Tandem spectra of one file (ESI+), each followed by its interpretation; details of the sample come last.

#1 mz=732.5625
57.071:2%
60.045:27% (C2H6NO+)
81.071:2%
83.086:2%
90.056:3%
95.086:3%
119.086:2%
133.101:2%
245.227:7% (C18H29+)
250.253:2%
262.253:32% (C18H32N+)
263.237:9% (C18H31O+)
272.258:9% (C16H34NO2+)
280.264:31% (C18H34NO+)
298.274:14% (C18H36NO2+)
314.269:5% (C18H36NO3+)
316.285:3%
344.279:2%
516.479:4%
534.489:20% (C34H64NO3+ (loss of C6H14O7))
552.499:100% (C34H66NO4+ (loss of C6H12O6))
570.509:28% (C34H68NO5+ (loss of C6H10O5))
Identity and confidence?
Likely formula C40H77NO10 ([M+H]+, ion C40H78NO10+). Likely class: Sphingolipids. Retention time: 8.4 min.

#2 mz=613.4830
67.055:9% (C5H7+)
81.071:15% (C6H9+)
95.086:15% (C7H11+)
109.102:15% (C8H13+)
121.102:9% (C9H13+)
123.117:8% (C9H15+)
133.101:8% (C10H13+)
135.117:11% (C10H15+)
147.117:11% (C11H15+)
149.133:8% (C11H17+)
159.117:8% (C12H15+)
161.133:9% (C12H17+)
173.133:8% (C13H17+)
259.206:11% (C18H27O+)
261.221:17% (C18H29O+)
333.243:9% (C21H33O3+)
335.258:27% (C21H35O3+)
337.274:15% (C21H37O3+)
521.434:8% (C36H57O2+ (loss of C3H8O3))
539.448:7% (C36H59O3+ (loss of C3H6O2))
595.472:15% (C39H63O4+ (loss of H2O))
613.484:100% (C39H65O5+ precursor)
Annotation?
Composition C39H65O5+; not identified further. Retention time: 8.4 min.

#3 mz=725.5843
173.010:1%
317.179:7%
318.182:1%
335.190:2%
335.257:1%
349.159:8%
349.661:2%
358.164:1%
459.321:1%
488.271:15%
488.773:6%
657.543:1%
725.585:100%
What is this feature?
No annotation. Retention time: 8.4 min.

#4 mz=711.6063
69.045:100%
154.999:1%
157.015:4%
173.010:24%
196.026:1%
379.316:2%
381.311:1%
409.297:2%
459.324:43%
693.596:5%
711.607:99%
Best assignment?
Unknown. Retention time: 8.4 min.

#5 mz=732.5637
60.045:28% (C2H6NO+)
81.071:3%
245.227:5% (C18H29+)
262.253:28% (C18H32N+)
263.238:7% (C18H31O+)
272.258:8% (C16H34NO2+)
280.264:30% (C18H34NO+)
298.274:15% (C18H36NO2+)
316.285:3%
317.179:14% (C22H23NO+•)
335.190:4%
349.160:25%
349.662:5%
488.271:17%
488.775:7%
494.373:3%
494.876:5%
495.372:4%
516.477:4%
534.488:17% (C34H64NO3+ (loss of C6H14O7))
552.500:100% (C34H66NO4+ (loss of C6H12O6))
570.511:22% (C34H68NO5+ (loss of C6H10O5))
Best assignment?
Likely formula C40H77NO10 ([M+H]+, ion C40H78NO10+). Likely class: Sphingolipids. Retention time: 8.4 min.

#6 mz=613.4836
67.055:11% (C5H7+)
81.071:16% (C6H9+)
95.086:21% (C7H11+)
109.102:14% (C8H13+)
121.101:14% (C9H13+)
123.117:8% (C9H15+)
133.101:10% (C10H13+)
135.117:13% (C10H15+)
145.102:7% (C11H13+)
147.117:9% (C11H15+)
161.133:8% (C12H17+)
163.148:6% (C12H19+)
173.133:10% (C13H17+)
259.206:12% (C18H27O+)
261.222:17% (C18H29O+)
333.243:8% (C21H33O3+)
335.258:26% (C21H35O3+)
337.275:14% (C21H37O3+)
385.758:12%
521.436:10% (C36H57O2+ (loss of C3H8O3))
595.473:15% (C39H63O4+ (loss of H2O))
613.484:100% (C39H65O5+ precursor)
Best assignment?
Composition C39H65O5+; not identified further. Retention time: 8.4 min.

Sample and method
Source: Arnoglossum plantagineum
MS platform: Orbitrap Fusion
Study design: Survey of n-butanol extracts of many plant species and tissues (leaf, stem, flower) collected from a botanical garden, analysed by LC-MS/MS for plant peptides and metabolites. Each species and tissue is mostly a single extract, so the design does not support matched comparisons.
Material: stem
Setting: botanical garden, adult live plants
Data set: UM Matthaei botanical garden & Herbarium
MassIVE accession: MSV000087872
